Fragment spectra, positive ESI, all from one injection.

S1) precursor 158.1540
158.1539, 999 (precursor)
140.0701, 38
135.9810, 31
135.9700, 46
121.9666, 29
117.9596, 174
116.0704, 87
115.9641, 42
114.0663, 208
112.1121, 325 (C7H14N+ (loss of C2H6O))
112.0758, 184
102.0914, 307 (C5H12NO+ (loss of C4H8))
102.0549, 86
100.0756, 38 (C5H10NO+ (loss of C4H10))
99.0552, 88
98.0600, 119
90.9766, 131
86.0965, 139 (C5H12N+ (loss of C4H8O))
83.0493, 247 (C5H7O+ (loss of C4H13N))
76.9331, 47
72.0810, 42 (C4H10N+ (loss of C5H10O))
70.0653, 157 (C4H8N+ (loss of C5H12O))
69.0704, 30 (C5H9+ (loss of C4H11NO))
59.0609, 92
58.0656, 37 (C3H8N+)
57.0703, 110 (C4H9+)
56.0499, 99 (C3H6N+)
55.0547, 126 (C4H7+)
Call: Ion C9H20NO+, likely [M+H]+ of C9H19NO; structure open. It comes off at 8.9 min.

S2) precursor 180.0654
162.1025, 12
139.9879, 131
139.0978, 15
139.0864, 18
138.1023, 45
138.0661, 12
135.0553, 31
131.9744, 13
121.0760, 22
116.9718, 289
113.9638, 16
111.9683, 15
106.0367, 36
105.0335, 999 (C7H5O+ (loss of C2H5NO2))
98.9613, 21
97.0762, 13
95.0491, 30
57.9352, 16
Call: Ion formula C9H10NO3+; adduct and structure open. Class: Benzene and substituted derivatives. It comes off at 9.1 min.

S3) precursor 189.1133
189.1140, 999 (precursor)
173.0822, 44 (C9H9N4+ (loss of CH4))
172.0867, 206 (C10H10N3+ (loss of NH3))
149.0824, 69 (C7H9N4+ (loss of C3H4))
148.0866, 238 (C8H10N3+ (loss of C2H3N))
121.9725, 40
120.9651, 49
118.9493, 44
117.1473, 27
107.0602, 51 (C6H7N2+ (loss of C4H6N2))
80.9479, 58
Call: Ion formula C10H13N4+; adduct and structure open. It comes off at 9.5 min.

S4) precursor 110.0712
110.0713, 999 (precursor)
97.0095, 26
93.0447, 39 (C5H5N2+ (loss of NH3))
88.0042, 39
87.0041, 56
83.0605, 22 (C4H7N2+ (loss of HCN))
70.0654, 24 (C4H8N+ (loss of CN2))
69.0450, 70 (C3H5N2+ (loss of C2H3N))
68.0499, 13 (C4H6N+ (loss of CH2N2))
Call: Ion formula C5H8N3+; adduct and structure open. It comes off at 9.5 min.

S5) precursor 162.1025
162.1025, 999 (precursor)
147.0914, 126
140.0814, 139
136.0867, 60 (C7H10N3+ (loss of C2H2))
135.0915, 33 (C8H11N2+ (loss of HCN))
128.8730, 29
125.0195, 24
123.0916, 52 (C7H11N2+ (loss of C2HN))
123.0790, 105 (C6H9N3+•)
122.0962, 32 (C8H12N+ (loss of CN2))
122.0710, 304 (C6H8N3+ (loss of C3H4))
121.0756, 48 (C7H9N2+ (loss of C2H3N))
82.0649, 34 (C5H8N+ (loss of C4H4N2))
82.0527, 39
81.0447, 34 (C4H5N2+ (loss of C5H7N))
54.9902, 19
54.0342, 44 (C3H4N+)
Call: Ion formula C9H12N3+; adduct and structure open. It comes off at 9.5 min.
Structure candidates for C9H13N3O [M+H-H2O]+, most likely first: CC(=O)CCc1cnc(C)nc1N (in silico): 0.13; not listed: 0.87

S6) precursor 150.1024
150.1023, 999 (precursor)
141.0647, 14
138.0281, 13
134.0705, 50 (C7H8N3+ (loss of CH4))
133.0759, 170 (C8H9N2+ (loss of NH3))
123.0920, 82 (C7H11N2+ (loss of HCN))
112.0452, 10
110.0839, 218
110.0597, 44
109.0760, 243 (C6H9N2+ (loss of C2H3N))
108.0808, 13 (C7H10N+ (loss of CH2N2))
108.0552, 17 (C5H6N3+ (loss of C3H6))
91.9782, 12
91.0542, 89 (C7H7+ (loss of CH5N3))
86.0599, 26
83.0602, 57 (C4H7N2+ (loss of C4H5N))
82.9450, 14
69.0449, 48 (C3H5N2+ (loss of C5H7N))
68.0497, 69 (C4H6N+ (loss of C4H6N2))
67.0294, 25 (C3H3N2+ (loss of C5H9N))
Call: Ion formula C8H12N3+; adduct and structure open. It comes off at 9.6 min.

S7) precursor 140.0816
140.0817, 699 (precursor)
124.0756, 12
122.0712, 605 (C6H8N3+ (loss of H2O))
121.0398, 21
116.9720, 190
99.0917, 59
99.0552, 348 (C4H7N2O+ (loss of C2H3N))
98.0712, 999 (C4H8N3+ (loss of C2H2O))
97.0762, 23
97.0634, 55
95.0601, 77 (C5H7N2+ (loss of CH3NO))
81.0448, 29
74.0967, 13
72.0447, 13
71.0605, 26
59.9817, 10
59.0608, 22
58.0654, 17
58.0292, 121 (C2H4NO+ (loss of C4H6N2))
57.9351, 15
57.0451, 61 (C2H5N2+ (loss of C4H5NO))
56.0498, 11
Call: Ion formula C6H10N3O+; adduct and structure open. Class: Organonitrogen compounds. It comes off at 9.8 min.

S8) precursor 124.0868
124.0869, 999 (precursor)
107.0603, 12 (C6H7N2+ (loss of NH3))
97.0762, 11
96.0682, 15
95.0603, 14 (C5H7N2+ (loss of CH3N))
83.0605, 172 (C4H7N2+ (loss of C2H3N))
82.0526, 93
81.0448, 310 (C4H5N2+ (loss of C2H5N))
68.0497, 17 (C4H6N+ (loss of C2H4N2))
56.0499, 18 (C3H6N+ (loss of C3H4N2))
54.0343, 53 (C3H4N+ (loss of C3H6N2))
Call: Ion formula C6H10N3+; adduct and structure open. It comes off at 10.0 min.

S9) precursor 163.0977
163.0977, 659 (precursor)
147.0919, 38
140.0822, 179
136.0867, 302 (C7H10N3+ (loss of HCN))
123.0792, 139 (C6H9N3+•)
122.0713, 999 (C6H8N3+ (loss of C2H3N))
121.0757, 32
121.0636, 148 (C6H7N3+•)
120.0559, 38
105.0332, 109
98.0713, 27
97.0758, 48 (C5H9N2+ (loss of C3H2N2))
95.0604, 103 (C5H7N2+ (loss of C3H4N2))
82.0527, 201
81.0449, 405 (C4H5N2+ (loss of C4H6N2))
80.0370, 93
54.0343, 536 (C3H4N+)
Call: Ion formula C8H11N4+; adduct and structure open. It comes off at 10.0 min.

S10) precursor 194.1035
194.1033, 138 (precursor)
166.1087, 908 (C7H12N5+ (loss of CO))
153.0655, 255
143.8478, 65
123.0664, 74 (C5H7N4+ (loss of C3H5NO))
114.0661, 999 (C4H8N3O+ (loss of C4H4N2))
110.1089, 66
81.0448, 435 (C4H5N2+)
77.8942, 54
69.0810, 56
53.9283, 53
Call: Ion formula C8H12N5O+; adduct and structure open. It comes off at 10.2 min.

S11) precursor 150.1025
150.1024, 907 (precursor)
134.0712, 34
133.0761, 293 (C8H9N2+ (loss of NH3))
110.0839, 144
110.0716, 63 (C5H8N3+ (loss of C3H4))
110.0600, 70
109.0761, 373 (C6H9N2+ (loss of C2H3N))
108.0685, 63
107.0603, 206 (C6H7N2+ (loss of C2H5N))
91.0543, 173 (C7H7+ (loss of CH5N3))
86.0599, 110
69.0452, 29
68.0498, 103 (C4H6N+ (loss of C4H6N2))
68.0329, 41
67.0294, 999 (C3H3N2+ (loss of C5H9N))
66.0343, 32
Call: Ion formula C8H12N3+; adduct and structure open. It comes off at 10.2 min.

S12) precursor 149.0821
149.0827, 102 (precursor)
133.0759, 18
123.9642, 13
110.0839, 15
109.0761, 109 (C6H9N2+ (loss of CN2))
108.0684, 122 (C6H8N2+•)
108.0562, 22
107.0605, 145 (C6H7N2+ (loss of CH2N2))
105.0699, 23
105.0334, 17
86.0601, 17
68.0499, 51 (C4H6N+ (loss of C3H3N3))
68.0329, 10
67.0294, 999 (C3H3N2+ (loss of C4H6N2))
66.0342, 63 (C4H4N+ (loss of C3H5N3))
Call: Ion formula C7H9N4+; adduct and structure open. It comes off at 10.2 min.

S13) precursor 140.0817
140.0816, 702 (precursor)
125.9946, 19
122.0711, 647 (C6H8N3+ (loss of H2O))
121.0398, 24
116.9720, 132
99.0917, 37
99.0551, 302 (C4H7N2O+ (loss of C2H3N))
98.0712, 999 (C4H8N3+ (loss of C2H2O))
97.0636, 79
95.9674, 17
95.0600, 130 (C5H7N2+ (loss of CH3NO))
95.0549, 19
81.0447, 19
72.0446, 28
58.0293, 88 (C2H4NO+ (loss of C4H6N2))
57.0452, 38
56.0500, 19
Call: Ion formula C6H10N3O+; adduct and structure open. It comes off at 10.3 min.

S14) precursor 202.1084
202.1087, 94 (precursor)
188.1850, 25
179.0922, 130
162.0853, 28
161.0821, 999 (C8H9N4+ (loss of C2H3N))
137.0542, 25
134.0714, 27
132.9692, 26
121.0634, 31
120.0555, 260 (C6H6N3+ (loss of C4H6N2))
93.0445, 110 (C5H5N2+)
92.0492, 28
79.0293, 34
Call: Ion formula C10H12N5+; adduct and structure open. It comes off at 10.3 min.

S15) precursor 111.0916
111.0916, 999 (precursor)
97.0095, 52
88.0043, 56
83.0605, 20 (C4H7N2+ (loss of C2H4))
78.9991, 8
70.0654, 209 (C4H8N+ (loss of C2H3N))
69.0449, 44 (C3H5N2+ (loss of C3H6))
68.0498, 33 (C4H6N+ (loss of C2H5N))
54.0342, 8
Call: Ion formula C6H11N2+; adduct and structure open. It comes off at 10.3 min.

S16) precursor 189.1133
189.1131, 521 (precursor)
172.0866, 94 (C10H10N3+ (loss of NH3))
149.0821, 100 (C7H9N4+ (loss of C3H4))
148.0868, 798 (C8H10N3+ (loss of C2H3N))
124.0868, 60 (C6H10N3+ (loss of C4H3N))
107.0603, 999 (C6H7N2+ (loss of C4H6N2))
80.0494, 62 (C5H6N+)
67.0294, 224 (C3H3N2+)
66.0340, 44 (C4H4N+)
64.9298, 43
55.0550, 40
55.0459, 48
Call: Ion formula C10H13N4+; adduct and structure open. It comes off at 10.5 min.

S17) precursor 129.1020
129.1022, 162 (precursor)
112.0951, 43
112.0756, 179 (C6H10NO+ (loss of NH3))
111.0916, 327 (C6H11N2+ (loss of H2O))
88.0757, 202 (C4H10NO+ (loss of C2H3N))
87.0917, 999 (C4H11N2+ (loss of C2H2O))
84.0809, 343 (C5H10N+ (loss of CH3NO))
84.0445, 546 (C4H6NO+ (loss of C2H7N))
74.0965, 56 (C4H12N+ (loss of C2HNO))
70.0654, 455 (C4H8N+ (loss of C2H5NO))
64.9075, 35
60.0448, 60 (C2H6NO+ (loss of C4H7N))
59.0608, 150 (C2H7N2+ (loss of C4H6O))
58.0657, 58 (C3H8N+ (loss of C3H5NO))
57.0703, 72 (C4H9+ (loss of C2H4N2O))
56.0499, 174 (C3H6N+ (loss of C3H7NO))
Call: Ion C6H13N2O+, likely [M+H]+ of C6H12N2O; structure open. It comes off at 10.5 min.

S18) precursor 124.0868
124.0868, 999 (precursor)
107.0602, 16 (C6H7N2+ (loss of NH3))
97.0760, 8
96.0682, 12
95.0603, 13 (C5H7N2+ (loss of CH3N))
83.0604, 163 (C4H7N2+ (loss of C2H3N))
82.0526, 93
81.0448, 267 (C4H5N2+ (loss of C2H5N))
68.0498, 14 (C4H6N+ (loss of C2H4N2))
56.0499, 13 (C3H6N+ (loss of C3H4N2))
54.0343, 39 (C3H4N+ (loss of C3H6N2))
Call: Ion formula C6H10N3+; adduct and structure open. It comes off at 10.5 min.

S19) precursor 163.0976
163.0974, 638 (precursor)
140.0818, 194
136.0870, 394 (C7H10N3+ (loss of HCN))
123.0790, 171 (C6H9N3+•)
122.0713, 999 (C6H8N3+ (loss of C2H3N))
121.0633, 64
105.0333, 46
97.0757, 28
95.0601, 111 (C5H7N2+ (loss of C3H4N2))
94.8898, 30
93.8809, 31
82.0525, 200
81.0447, 247 (C4H5N2+ (loss of C4H6N2))
80.0369, 178 (C4H4N2+•)
79.0292, 51 (C4H3N2+ (loss of C4H8N2))
69.9424, 29
59.0767, 28
54.0343, 450 (C3H4N+)
Call: Ion formula C8H11N4+; adduct and structure open. It comes off at 10.6 min.

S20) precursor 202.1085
202.1085, 124 (precursor)
179.0926, 112
162.0853, 34
161.0821, 999 (C8H9N4+ (loss of C2H3N))
121.0637, 35
120.0555, 117 (C6H6N3+ (loss of C4H6N2))
79.0291, 27
72.0925, 20
Call: Ion formula C10H12N5+; adduct and structure open. It comes off at 10.8 min.

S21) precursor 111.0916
111.0916, 999 (precursor)
97.0097, 29
89.0018, 14
88.0042, 42
83.0607, 11 (C4H7N2+ (loss of C2H4))
70.0654, 187 (C4H8N+ (loss of C2H3N))
69.0449, 39 (C3H5N2+ (loss of C3H6))
68.0497, 12 (C4H6N+ (loss of C2H5N))
60.0740, 5
56.0500, 7
Call: Ion formula C6H11N2+; adduct and structure open. It comes off at 10.8 min.

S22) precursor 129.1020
129.1020, 158 (precursor)
112.0758, 71 (C6H10NO+ (loss of NH3))
111.0915, 273 (C6H11N2+ (loss of H2O))
88.0758, 196 (C4H10NO+ (loss of C2H3N))
87.0917, 999 (C4H11N2+ (loss of C2H2O))
84.0807, 190 (C5H10N+ (loss of CH3NO))
84.0443, 259 (C4H6NO+ (loss of C2H7N))
74.0965, 56 (C4H12N+ (loss of C2HNO))
74.0453, 28
70.0654, 538 (C4H8N+ (loss of C2H5NO))
62.9820, 28
60.0447, 122 (C2H6NO+ (loss of C4H7N))
59.0608, 182 (C2H7N2+ (loss of C4H6O))
57.0703, 47 (C4H9+ (loss of C2H4N2O))
56.0499, 189 (C3H6N+ (loss of C3H7NO))
Call: Ion C6H13N2O+, likely [M+H]+ of C6H12N2O; structure open. It comes off at 11.0 min.

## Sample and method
MS platform: Q Exactive
Run type: blank
Method: C18 RP-UHPLC positive mode, Q Exactive
Title: SEED Grants - - Urine
Keywords: GNPS, Urine, SEED Grants, Metabolomics
Repository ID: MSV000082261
